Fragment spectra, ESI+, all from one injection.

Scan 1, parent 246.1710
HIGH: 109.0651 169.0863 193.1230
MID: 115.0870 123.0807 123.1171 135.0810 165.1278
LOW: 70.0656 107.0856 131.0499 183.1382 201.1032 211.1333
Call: Likely formula C12H20O4 ([M+NH4]+, ion C12H24NO4+). (p = 0.95). Retention 3.0 min.
Fragment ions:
- 107.0856 C8H11+ loss of C4H13NO4
- 109.0651 C7H9O+ loss of C5H15NO3
- 123.0807 C8H11O+ loss of C4H13NO3
- 123.1171 C9H15+ loss of C3H9NO4
- 131.0499 C9H7O+ loss of C3H17NO3
- 135.0810 C9H11O+ loss of C3H13NO3
- 165.1278 C11H17O+ loss of CH7NO3
- 169.0863 C9H13O3+ loss of C3H11NO
- 183.1382 C11H19O2+ loss of CH5NO2
- 193.1230 C12H17O2+ loss of 2 H2O + NH3
- 211.1333 C12H19O3+ loss of H2O + NH3

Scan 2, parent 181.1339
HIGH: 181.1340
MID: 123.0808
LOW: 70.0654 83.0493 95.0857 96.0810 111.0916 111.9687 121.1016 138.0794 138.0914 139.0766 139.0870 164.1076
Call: Composition C10H17N2O+; not identified further. (p = 1.00). Retention 3.0 min.
Fragment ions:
- 70.0654 C4H8N+ loss of C6H9NO
- 83.0493 C5H7O+ loss of C5H10N2
- 95.0857 C7H11+ loss of C3H6N2O
- 96.0810 C6H10N+ loss of C4H7NO
- 111.0916 C6H11N2+ loss of C4H6O
- 121.1016 C9H13+ loss of CH4N2O
- 123.0808 C8H11O+ loss of C2H6N2
- 138.0794 C7H10N2O+•
- 138.0914 C8H12NO+ loss of C2H5N
- 139.0870 C7H11N2O+ loss of C3H6
- 164.1076 C10H14NO+ loss of NH3
- 181.1340 C10H17N2O+ (precursor)

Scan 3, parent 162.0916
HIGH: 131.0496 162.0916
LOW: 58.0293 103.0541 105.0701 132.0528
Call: Composition C10H12NO+; not identified further. (p = 1.00). Retention 3.1 min.
Fragment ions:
- 58.0293 C2H4NO+ loss of C8H8
- 103.0541 C8H7+ loss of C2H5NO
- 105.0701 C8H9+ loss of C2H3NO
- 131.0496 C9H7O+ loss of CH5N
- 162.0916 C10H12NO+ (precursor)

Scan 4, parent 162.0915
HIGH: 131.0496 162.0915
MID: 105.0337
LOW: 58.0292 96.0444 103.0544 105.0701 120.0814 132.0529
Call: Composition C10H12NO+; not identified further. (p = 1.00). Retention 3.1 min.
Fragment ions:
- 58.0292 C2H4NO+ loss of C8H8
- 96.0444 C5H6NO+ loss of C5H6
- 103.0544 C8H7+ loss of C2H5NO
- 105.0337 C7H5O+ loss of C3H7N
- 105.0701 C8H9+ loss of C2H3NO
- 131.0496 C9H7O+ loss of CH5N
- 162.0915 C10H12NO+ (precursor)

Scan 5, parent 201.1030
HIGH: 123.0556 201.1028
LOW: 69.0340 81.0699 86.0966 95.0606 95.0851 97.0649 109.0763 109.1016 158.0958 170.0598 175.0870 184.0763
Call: Likely formula C12H12N2O ([M+H]+, ion C12H13N2O+). (p = 0.84). Retention 3.1 min.
Fragment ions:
- 69.0340 C4H5O+ loss of C8H8N2
- 95.0606 C5H7N2+ loss of C7H6O
- 123.0556 C6H7N2O+ loss of C6H6
- 158.0958 C11H12N+ loss of HNCO
- 170.0598 C11H8NO+ loss of CH5N
- 201.1028 C12H13N2O+ (precursor)

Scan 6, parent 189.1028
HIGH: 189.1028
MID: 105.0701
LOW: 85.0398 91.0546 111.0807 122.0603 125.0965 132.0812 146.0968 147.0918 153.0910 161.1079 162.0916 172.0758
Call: Composition C11H13N2O+; not identified further. (p = 0.96). Retention 3.1 min.
Fragment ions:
- 85.0398 C3H5N2O+ loss of C8H8
- 91.0546 C7H7+ loss of C4H6N2O
- 105.0701 C8H9+ loss of C3H4N2O
- 111.0807 C7H11O+ loss of C4H2N2
- 122.0603 C7H8NO+ loss of C4H5N
- 132.0812 C9H10N+ loss of C2H3NO
- 146.0968 C10H12N+ loss of HNCO
- 147.0918 C9H11N2+ loss of C2H2O
- 161.1079 C10H13N2+ loss of CO
- 162.0916 C10H12NO+ loss of HCN
- 172.0758 C11H10NO+ loss of NH3
- 189.1028 C11H13N2O+ (precursor)

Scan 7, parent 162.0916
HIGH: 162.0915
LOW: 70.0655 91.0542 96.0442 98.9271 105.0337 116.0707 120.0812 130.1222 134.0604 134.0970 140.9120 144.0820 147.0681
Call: Composition C10H12NO+; not identified further. (p = 1.00). Retention 3.0 min.
Fragment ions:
- 70.0655 C4H8N+ loss of C6H4O
- 91.0542 C7H7+ loss of C3H5NO
- 96.0442 C5H6NO+ loss of C5H6
- 105.0337 C7H5O+ loss of C3H7N
- 120.0812 C8H10N+ loss of C2H2O
- 134.0604 C8H8NO+ loss of C2H4
- 134.0970 C9H12N+ loss of CO
- 144.0820 C10H10N+ loss of H2O
- 147.0681 C9H9NO+•
- 162.0915 C10H12NO+ (precursor)

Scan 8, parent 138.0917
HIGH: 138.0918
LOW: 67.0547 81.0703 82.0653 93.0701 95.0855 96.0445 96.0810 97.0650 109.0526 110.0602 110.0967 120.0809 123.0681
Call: Composition C8H12NO+; not identified further. (p = 0.98). Retention 3.1 min.
Fragment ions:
- 67.0547 C5H7+ loss of C3H5NO
- 81.0703 C6H9+ loss of C2H3NO
- 82.0653 C5H8N+ loss of C3H4O
- 93.0701 C7H9+ loss of CH3NO
- 95.0855 C7H11+ loss of HNCO
- 96.0445 C5H6NO+ loss of C3H6
- 96.0810 C6H10N+ loss of C2H2O
- 97.0650 C6H9O+ loss of C2H3N
- 109.0526 C6H7NO+•
- 110.0602 C6H8NO+ loss of C2H4
- 110.0967 C7H12N+ loss of CO
- 120.0809 C8H10N+ loss of H2O
- 123.0681 C7H9NO+•
- 138.0918 C8H12NO+ (precursor)

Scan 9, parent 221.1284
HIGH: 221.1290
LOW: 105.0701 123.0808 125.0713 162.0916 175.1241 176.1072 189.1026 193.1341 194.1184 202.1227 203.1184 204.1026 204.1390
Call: Composition C12H17N2O2+; not identified further. (p = 0.99). Retention 3.2 min.
Fragment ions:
- 105.0701 C8H9+ loss of C4H8N2O2
- 123.0808 C8H11O+ loss of C4H6N2O
- 125.0713 C6H9N2O+ loss of C6H8O
- 162.0916 C10H12NO+ loss of C2H5NO
- 175.1241 C11H15N2+ loss of CH2O2
- 176.1072 C11H14NO+ loss of CH3NO
- 189.1026 C11H13N2O+ loss of CH4O
- 193.1341 C11H17N2O+ loss of CO
- 194.1184 C11H16NO2+ loss of HCN
- 203.1184 C12H15N2O+ loss of H2O
- 204.1026 C12H14NO2+ loss of NH3
- 221.1290 C12H17N2O2+ (precursor)

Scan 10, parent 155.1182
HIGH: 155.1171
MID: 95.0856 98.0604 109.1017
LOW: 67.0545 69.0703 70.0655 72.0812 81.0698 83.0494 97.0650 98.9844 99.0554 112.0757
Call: Composition C8H15N2O+; not identified further. (p = 1.00). Retention 3.1 min.
Fragment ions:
- 67.0545 C5H7+ loss of C3H8N2O
- 69.0703 C5H9+ loss of C3H6N2O
- 70.0655 C4H8N+ loss of C4H7NO
- 72.0812 C4H10N+ loss of C4H5NO
- 81.0698 C6H9+ loss of C2H6N2O
- 83.0494 C5H7O+ loss of C3H8N2
- 95.0856 C7H11+ loss of CH4N2O
- 97.0650 C6H9O+ loss of C2H6N2
- 98.0604 C5H8NO+ loss of C3H7N
- 99.0554 C4H7N2O+ loss of C4H8
- 112.0757 C6H10NO+ loss of C2H5N
- 155.1171 C8H15N2O+ (precursor)

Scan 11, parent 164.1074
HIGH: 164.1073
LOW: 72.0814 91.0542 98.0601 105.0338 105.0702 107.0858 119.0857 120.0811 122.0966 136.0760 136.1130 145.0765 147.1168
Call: Composition C10H14NO+; not identified further. (p = 0.99). Retention 3.0 min.
Fragment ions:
- 72.0814 C4H10N+ loss of C6H4O
- 91.0542 C7H7+ loss of C3H7NO
- 98.0601 C5H8NO+ loss of C5H6
- 105.0338 C7H5O+ loss of C3H9N
- 105.0702 C8H9+ loss of C2H5NO
- 107.0858 C8H11+ loss of C2H3NO
- 119.0857 C9H11+ loss of CH3NO
- 120.0811 C8H10N+ loss of C2H4O
- 122.0966 C8H12N+ loss of C2H2O
- 136.0760 C8H10NO+ loss of C2H4
- 136.1130 C9H14N+ loss of CO
- 164.1073 C10H14NO+ (precursor)

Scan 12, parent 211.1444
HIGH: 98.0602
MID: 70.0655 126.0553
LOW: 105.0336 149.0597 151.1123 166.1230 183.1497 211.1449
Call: Composition C11H19N2O2+; not identified further. Likely class: Carboxylic acids and derivatives. (p = 0.99). Retention 3.1 min.
Fragment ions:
- 70.0655 C4H8N+ loss of C7H11NO2
- 98.0602 C5H8NO+ loss of C6H11NO
- 105.0336 C7H5O+ loss of C4H14N2O
- 126.0553 C6H8NO2+ loss of C5H11N
- 166.1230 C10H16NO+ loss of CH3NO
- 183.1497 C10H19N2O+ loss of CO
- 211.1449 C11H19N2O2+ (precursor)

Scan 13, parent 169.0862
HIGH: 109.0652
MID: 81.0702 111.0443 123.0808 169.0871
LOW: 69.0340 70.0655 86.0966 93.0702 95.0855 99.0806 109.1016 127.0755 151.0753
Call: Composition C9H13O3+; not identified further. (p = 1.00). Retention 3.1 min.
Fragment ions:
- 69.0340 C4H5O+ loss of C5H8O2
- 81.0702 C6H9+ loss of C3H4O3
- 93.0702 C7H9+ loss of C2H4O3
- 95.0855 C7H11+ loss of C2H2O3
- 99.0806 C6H11O+ loss of C3H2O2
- 109.0652 C7H9O+ loss of C2H4O2
- 111.0443 C6H7O2+ loss of C3H6O
- 123.0808 C8H11O+ loss of CH2O2
- 127.0755 C7H11O2+ loss of C2H2O
- 151.0753 C9H11O2+ loss of H2O
- 169.0871 C9H13O3+ (precursor)

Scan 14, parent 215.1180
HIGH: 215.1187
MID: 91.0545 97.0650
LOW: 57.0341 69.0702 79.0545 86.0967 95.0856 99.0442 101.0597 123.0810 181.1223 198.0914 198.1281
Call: Likely formula C13H14N2O ([M+H]+, ion C13H15N2O+). (p = 0.77). Retention 3.2 min.
Fragment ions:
- 57.0341 C3H5O+ loss of C10H10N2
- 69.0702 C5H9+ loss of C8H6N2O
- 79.0545 C6H7+ loss of C7H8N2O
- 91.0545 C7H7+ loss of C6H8N2O
- 95.0856 C7H11+ loss of C6H4N2O
- 97.0650 C6H9O+ loss of C7H6N2
- 123.0810 C8H11O+ loss of C5H4N2
- 198.0914 C13H12NO+ loss of NH3
- 215.1187 C13H15N2O+ (precursor)

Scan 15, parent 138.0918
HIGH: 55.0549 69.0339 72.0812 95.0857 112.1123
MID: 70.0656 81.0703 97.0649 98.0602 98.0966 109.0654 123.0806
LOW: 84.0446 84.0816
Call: Composition C8H12NO+; not identified further. (p = 0.96). Retention 3.0 min.
Fragment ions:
- 55.0549 C4H7+ loss of C4H5NO
- 69.0339 C4H5O+ loss of C4H7N
- 70.0656 C4H8N+ loss of C4H4O
- 72.0812 C4H10N+ loss of C4H2O
- 81.0703 C6H9+ loss of C2H3NO
- 84.0446 C4H6NO+ loss of C4H6
- 84.0816 C5H10N+ loss of C3H2O
- 95.0857 C7H11+ loss of HNCO
- 97.0649 C6H9O+ loss of C2H3N
- 98.0602 C5H8NO+ loss of C3H4
- 109.0654 C7H9O+ loss of CH3N

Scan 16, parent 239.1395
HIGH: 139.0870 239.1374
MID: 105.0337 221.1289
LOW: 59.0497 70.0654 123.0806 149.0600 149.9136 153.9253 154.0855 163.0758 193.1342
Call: Likely formula C12H18N2O3 ([M+H]+, ion C12H19N2O3+). (p = 0.85). Retention 3.0 min.
Fragment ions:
- 59.0497 C3H7O+ loss of C9H12N2O2
- 70.0654 C4H8N+ loss of C8H11NO3
- 105.0337 C7H5O+ loss of C5H14N2O2
- 123.0806 C8H11O+ loss of C4H8N2O2
- 139.0870 C7H11N2O+ loss of C5H8O2
- 149.0600 C9H9O2+ loss of C3H10N2O
- 163.0758 C10H11O2+ loss of C2H8N2O
- 193.1342 C11H17N2O+ loss of CH2O2
- 221.1289 C12H17N2O2+ loss of H2O
- 239.1374 C12H19N2O3+ (precursor)

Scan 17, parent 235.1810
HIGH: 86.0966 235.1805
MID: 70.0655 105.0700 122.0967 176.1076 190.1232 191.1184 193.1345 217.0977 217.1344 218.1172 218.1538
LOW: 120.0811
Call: Tentative composition C14H23N2O+. (p = 0.57). Retention 3.0 min.
Fragment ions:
- 70.0655 C4H8N+ loss of C10H15NO
- 86.0966 C5H12N+ loss of C9H11NO
- 105.0700 C8H9+ loss of C6H14N2O
- 120.0811 C8H10N+ loss of C6H13NO
- 122.0967 C8H12N+ loss of C6H11NO
- 176.1076 C11H14NO+ loss of C3H9N
- 190.1232 C12H16NO+ loss of C2H7N
- 191.1184 C11H15N2O+ loss of C3H8
- 193.1345 C11H17N2O+ loss of C3H6
- 218.1538 C14H20NO+ loss of NH3
- 235.1805 C14H23N2O+ (precursor)

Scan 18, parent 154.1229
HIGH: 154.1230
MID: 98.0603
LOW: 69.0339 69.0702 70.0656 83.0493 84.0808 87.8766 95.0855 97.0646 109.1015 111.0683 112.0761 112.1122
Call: Composition C9H16NO+; not identified further. (p = 1.00). Retention 3.2 min.
Fragment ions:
- 69.0339 C4H5O+ loss of C5H11N
- 69.0702 C5H9+ loss of C4H7NO
- 70.0656 C4H8N+ loss of C5H8O
- 83.0493 C5H7O+ loss of C4H9N
- 84.0808 C5H10N+ loss of C4H6O
- 95.0855 C7H11+ loss of C2H5NO
- 97.0646 C6H9O+ loss of C3H7N
- 98.0603 C5H8NO+ loss of C4H8
- 109.1015 C8H13+ loss of CH3NO
- 112.0761 C6H10NO+ loss of C3H6
- 112.1122 C7H14N+ loss of C2H2O
- 154.1230 C9H16NO+ (precursor)

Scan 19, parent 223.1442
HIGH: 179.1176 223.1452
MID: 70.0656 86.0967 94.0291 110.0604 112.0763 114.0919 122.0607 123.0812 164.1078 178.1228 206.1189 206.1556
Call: Composition C12H19N2O2+; not identified further. (p = 0.99). Retention 3.0 min.
Fragment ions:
- 70.0656 C4H8N+ loss of C8H11NO2
- 86.0967 C5H12N+ loss of C7H7NO2
- 94.0291 C5H4NO+ loss of C7H15NO
- 110.0604 C6H8NO+ loss of C6H11NO
- 112.0763 C6H10NO+ loss of C6H9NO
- 114.0919 C6H12NO+ loss of C6H7NO
- 122.0607 C7H8NO+ loss of C5H11NO
- 123.0812 C8H11O+ loss of C4H8N2O
- 164.1078 C10H14NO+ loss of C2H5NO
- 178.1228 C11H16NO+ loss of CH3NO
- 179.1176 C10H15N2O+ loss of C2H4O
- 206.1189 C12H16NO2+ loss of NH3
- 223.1452 C12H19N2O2+ (precursor)

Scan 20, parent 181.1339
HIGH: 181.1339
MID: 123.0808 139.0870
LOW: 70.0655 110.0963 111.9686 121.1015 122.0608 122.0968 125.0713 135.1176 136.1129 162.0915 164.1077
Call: Composition C10H17N2O+; not identified further. (p = 1.00). Retention 3.1 min.
Fragment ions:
- 70.0655 C4H8N+ loss of C6H9NO
- 110.0963 C7H12N+ loss of C3H5NO
- 121.1015 C9H13+ loss of CH4N2O
- 122.0608 C7H8NO+ loss of C3H9N
- 122.0968 C8H12N+ loss of C2H5NO
- 123.0808 C8H11O+ loss of C2H6N2
- 125.0713 C6H9N2O+ loss of C4H8
- 136.1129 C9H14N+ loss of CH3NO
- 139.0870 C7H11N2O+ loss of C3H6
- 164.1077 C10H14NO+ loss of NH3
- 181.1339 C10H17N2O+ (precursor)

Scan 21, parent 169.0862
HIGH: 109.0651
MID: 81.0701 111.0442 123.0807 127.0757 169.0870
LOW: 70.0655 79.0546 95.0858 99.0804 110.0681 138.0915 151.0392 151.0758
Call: Composition C9H13O3+; not identified further. (p = 1.00). Retention 2.9 min.
Fragment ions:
- 79.0546 C6H7+ loss of C3H6O3
- 81.0701 C6H9+ loss of C3H4O3
- 95.0858 C7H11+ loss of C2H2O3
- 99.0804 C6H11O+ loss of C3H2O2
- 109.0651 C7H9O+ loss of C2H4O2
- 111.0442 C6H7O2+ loss of C3H6O
- 123.0807 C8H11O+ loss of CH2O2
- 127.0757 C7H11O2+ loss of C2H2O
- 151.0758 C9H11O2+ loss of H2O
- 169.0870 C9H13O3+ (precursor)

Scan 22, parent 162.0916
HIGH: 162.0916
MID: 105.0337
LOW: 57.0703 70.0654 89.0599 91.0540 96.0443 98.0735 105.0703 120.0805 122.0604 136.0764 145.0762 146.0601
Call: Composition C10H12NO+; not identified further. (p = 0.99). Retention 3.0 min.
Fragment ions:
- 57.0703 C4H9+ loss of C6H3NO
- 70.0654 C4H8N+ loss of C6H4O
- 91.0540 C7H7+ loss of C3H5NO
- 96.0443 C5H6NO+ loss of C5H6
- 105.0337 C7H5O+ loss of C3H7N
- 105.0703 C8H9+ loss of C2H3NO
- 120.0805 C8H10N+ loss of C2H2O
- 122.0604 C7H8NO+ loss of C3H4
- 136.0764 C8H10NO+ loss of C2H2
- 146.0601 C9H8NO+ loss of CH4
- 162.0916 C10H12NO+ (precursor)

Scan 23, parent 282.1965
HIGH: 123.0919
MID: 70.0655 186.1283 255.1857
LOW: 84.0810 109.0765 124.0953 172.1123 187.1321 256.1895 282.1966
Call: Composition C18H24N3+; not identified further. (p = 0.96). Retention 3.0 min.
Fragment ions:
- 70.0655 C4H8N+
- 84.0810 C5H10N+ loss of C13H14N2
- 109.0765 C6H9N2+ loss of C12H15N
- 123.0919 C7H11N2+ loss of C11H13N
- 172.1123 C12H14N+ loss of C6H10N2
- 186.1283 C13H16N+ loss of C5H8N2
- 255.1857 C17H23N2+ loss of HCN
- 282.1966 C18H24N3+ (precursor)

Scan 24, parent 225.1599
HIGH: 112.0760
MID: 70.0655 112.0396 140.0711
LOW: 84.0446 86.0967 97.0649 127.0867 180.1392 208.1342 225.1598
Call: Composition C12H21N2O2+; not identified further. (p = 0.99). Retention 3.1 min.
Fragment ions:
- 70.0655 C4H8N+ loss of C8H13NO2
- 84.0446 C4H6NO+ loss of C8H15NO
- 86.0967 C5H12N+ loss of C7H9NO2
- 97.0649 C6H9O+ loss of C6H12N2O
- 112.0396 C5H6NO2+ loss of C7H15N
- 112.0760 C6H10NO+ loss of C6H11NO
- 140.0711 C7H10NO2+ loss of C5H11N
- 225.1598 C12H21N2O2+ (precursor)

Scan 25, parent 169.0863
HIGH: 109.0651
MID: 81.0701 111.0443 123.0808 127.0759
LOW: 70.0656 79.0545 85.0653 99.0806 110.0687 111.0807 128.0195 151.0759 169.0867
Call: Composition C9H13O3+; not identified further. (p = 1.00). Retention 3.0 min.
Fragment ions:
- 79.0545 C6H7+ loss of C3H6O3
- 81.0701 C6H9+ loss of C3H4O3
- 85.0653 C5H9O+ loss of C4H4O2
- 99.0806 C6H11O+ loss of C3H2O2
- 109.0651 C7H9O+ loss of C2H4O2
- 111.0443 C6H7O2+ loss of C3H6O
- 111.0807 C7H11O+ loss of C2H2O2
- 123.0808 C8H11O+ loss of CH2O2
- 127.0759 C7H11O2+ loss of C2H2O
- 151.0759 C9H11O2+ loss of H2O
- 169.0867 C9H13O3+ (precursor)

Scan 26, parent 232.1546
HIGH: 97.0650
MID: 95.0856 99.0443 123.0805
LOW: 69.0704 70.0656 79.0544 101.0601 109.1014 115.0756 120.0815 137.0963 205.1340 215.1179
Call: Likely formula C11H18O4 ([M+NH4]+, ion C11H22NO4+). (p = 0.93). Retention 3.2 min.
Fragment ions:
- 69.0704 C5H9+ loss of C6H13NO4
- 79.0544 C6H7+ loss of C5H15NO4
- 95.0856 C7H11+ loss of C4H11NO4
- 97.0650 C6H9O+ loss of C5H13NO3
- 99.0443 C5H7O2+ loss of C6H15NO2
- 101.0601 C5H9O2+ loss of C6H13NO2
- 109.1014 C8H13+ loss of C3H9NO4
- 115.0756 C6H11O2+ loss of C5H11NO2
- 123.0805 C8H11O+ loss of C3H11NO3
- 137.0963 C9H13O+ loss of C2H9NO3

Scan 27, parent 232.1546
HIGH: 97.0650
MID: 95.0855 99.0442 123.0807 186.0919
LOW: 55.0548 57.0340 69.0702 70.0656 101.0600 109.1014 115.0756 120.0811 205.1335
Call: Likely formula C11H18O4 ([M+NH4]+, ion C11H22NO4+). (p = 0.94). Retention 3.1 min.
Fragment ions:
- 55.0548 C4H7+ loss of C7H15NO4
- 57.0340 C3H5O+ loss of C8H17NO3
- 69.0702 C5H9+ loss of C6H13NO4
- 95.0855 C7H11+ loss of C4H11NO4
- 97.0650 C6H9O+ loss of C5H13NO3
- 99.0442 C5H7O2+ loss of C6H15NO2
- 101.0600 C5H9O2+ loss of C6H13NO2
- 109.1014 C8H13+ loss of C3H9NO4
- 115.0756 C6H11O2+ loss of C5H11NO2
- 123.0807 C8H11O+ loss of C3H11NO3

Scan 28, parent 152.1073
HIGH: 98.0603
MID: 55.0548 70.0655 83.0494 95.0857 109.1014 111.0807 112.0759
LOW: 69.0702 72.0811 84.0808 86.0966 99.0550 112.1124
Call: Composition C9H14NO+; not identified further. (p = 0.97). Retention 3.1 min.
Fragment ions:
- 55.0548 C4H7+ loss of C5H7NO
- 69.0702 C5H9+ loss of C4H5NO
- 70.0655 C4H8N+ loss of C5H6O
- 72.0811 C4H10N+ loss of C5H4O
- 83.0494 C5H7O+ loss of C4H7N
- 84.0808 C5H10N+ loss of C4H4O
- 86.0966 C5H12N+ loss of C4H2O
- 95.0857 C7H11+ loss of C2H3NO
- 98.0603 C5H8NO+ loss of C4H6
- 109.1014 C8H13+ loss of HNCO
- 111.0807 C7H11O+ loss of C2H3N
- 112.0759 C6H10NO+ loss of C3H4

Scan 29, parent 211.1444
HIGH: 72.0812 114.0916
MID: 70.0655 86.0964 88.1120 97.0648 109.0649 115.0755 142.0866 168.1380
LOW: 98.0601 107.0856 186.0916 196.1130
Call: Likely formula C11H18N2O2 ([M+H]+, ion C11H19N2O2+). (p = 1.00). Retention 3.1 min.
Structure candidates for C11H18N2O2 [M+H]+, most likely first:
- Cyclo(proline-leucine), CC(C)CC1NC(=O)C2CCCN2C1=O: 16%
- CC(C)C1C(=O)N2CCCC2C(=O)N1C: 5%
- other: 79%
Fragment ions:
- 70.0655 C4H8N+ loss of C7H11NO2
- 72.0812 C4H10N+ loss of C7H9NO2
- 86.0964 C5H12N+ loss of C6H7NO2
- 88.1120 C5H14N+ loss of C6H5NO2
- 97.0648 C6H9O+ loss of C5H10N2O
- 98.0601 C5H8NO+ loss of C6H11NO
- 107.0856 C8H11+ loss of C3H8N2O2
- 109.0649 C7H9O+ loss of C4H10N2O
- 114.0916 C6H12NO+ loss of C5H7NO
- 115.0755 C6H11O2+ loss of C5H8N2
- 142.0866 C7H12NO2+ loss of C4H7N
- 168.1380 C10H18NO+ loss of HNCO

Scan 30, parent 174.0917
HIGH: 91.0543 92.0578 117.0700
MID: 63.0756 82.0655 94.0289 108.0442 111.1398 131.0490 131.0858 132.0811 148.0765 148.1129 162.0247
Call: Composition C11H12NO+; not identified further. (p = 0.97). Retention 3.2 min.
Fragment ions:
- 82.0655 C5H8N+ loss of C6H4O
- 91.0543 C7H7+ loss of C4H5NO
- 94.0289 C5H4NO+ loss of C6H8
- 108.0442 C6H6NO+ loss of C5H6
- 117.0700 C9H9+ loss of C2H3NO
- 131.0490 C9H7O+ loss of C2H5N
- 131.0858 C10H11+ loss of HNCO
- 132.0811 C9H10N+ loss of C2H2O
- 148.0765 C9H10NO+ loss of C2H2

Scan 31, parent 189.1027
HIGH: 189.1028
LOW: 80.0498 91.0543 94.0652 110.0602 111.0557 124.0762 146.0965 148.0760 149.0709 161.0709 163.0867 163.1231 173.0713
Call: Composition C11H13N2O+; not identified further. (p = 0.96). Retention 3.2 min.
Fragment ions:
- 80.0498 C5H6N+ loss of C6H7NO
- 91.0543 C7H7+ loss of C4H6N2O
- 94.0652 C6H8N+ loss of C5H5NO
- 110.0602 C6H8NO+ loss of C5H5N
- 111.0557 C5H7N2O+ loss of C6H6
- 124.0762 C7H10NO+ loss of C4H3N
- 146.0965 C10H12N+ loss of HNCO
- 148.0760 C9H10NO+ loss of C2H3N
- 149.0709 C8H9N2O+ loss of C3H4
- 161.0709 C9H9N2O+ loss of C2H4
- 163.0867 C9H11N2O+ loss of C2H2
- 173.0713 C10H9N2O+ loss of CH4
- 189.1028 C11H13N2O+ (precursor)

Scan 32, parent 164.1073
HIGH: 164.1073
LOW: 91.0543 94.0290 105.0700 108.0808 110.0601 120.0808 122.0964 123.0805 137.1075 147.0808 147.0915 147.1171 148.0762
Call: Composition C10H14NO+; not identified further. (p = 1.00). Retention 3.0 min.
Fragment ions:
- 91.0543 C7H7+ loss of C3H7NO
- 94.0290 C5H4NO+ loss of C5H10
- 105.0700 C8H9+ loss of C2H5NO
- 108.0808 C7H10N+ loss of C3H4O
- 110.0601 C6H8NO+ loss of C4H6
- 120.0808 C8H10N+ loss of C2H4O
- 122.0964 C8H12N+ loss of C2H2O
- 123.0805 C8H11O+ loss of C2H3N
- 147.0808 C10H11O+ loss of NH3
- 148.0762 C9H10NO+ loss of CH4
- 164.1073 C10H14NO+ (precursor)

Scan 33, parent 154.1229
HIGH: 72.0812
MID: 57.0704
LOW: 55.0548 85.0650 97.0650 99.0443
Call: Composition C9H16NO+; not identified further. (p = 0.99). Retention 3.2 min.
Fragment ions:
- 57.0704 C4H9+ loss of C5H7NO
- 72.0812 C4H10N+ loss of C5H6O

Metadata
Source: Homo sapiens
Mass spectrometer: Q Exactive
Preparation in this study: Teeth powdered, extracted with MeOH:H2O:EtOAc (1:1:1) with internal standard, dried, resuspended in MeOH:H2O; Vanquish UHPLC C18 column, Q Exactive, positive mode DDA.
Treatment: hydrogen peroxide bleaching
Material: tooth crown (enamel and dentin)
Method: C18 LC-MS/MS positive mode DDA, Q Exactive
Data set: phase 3 300 human teeth samples
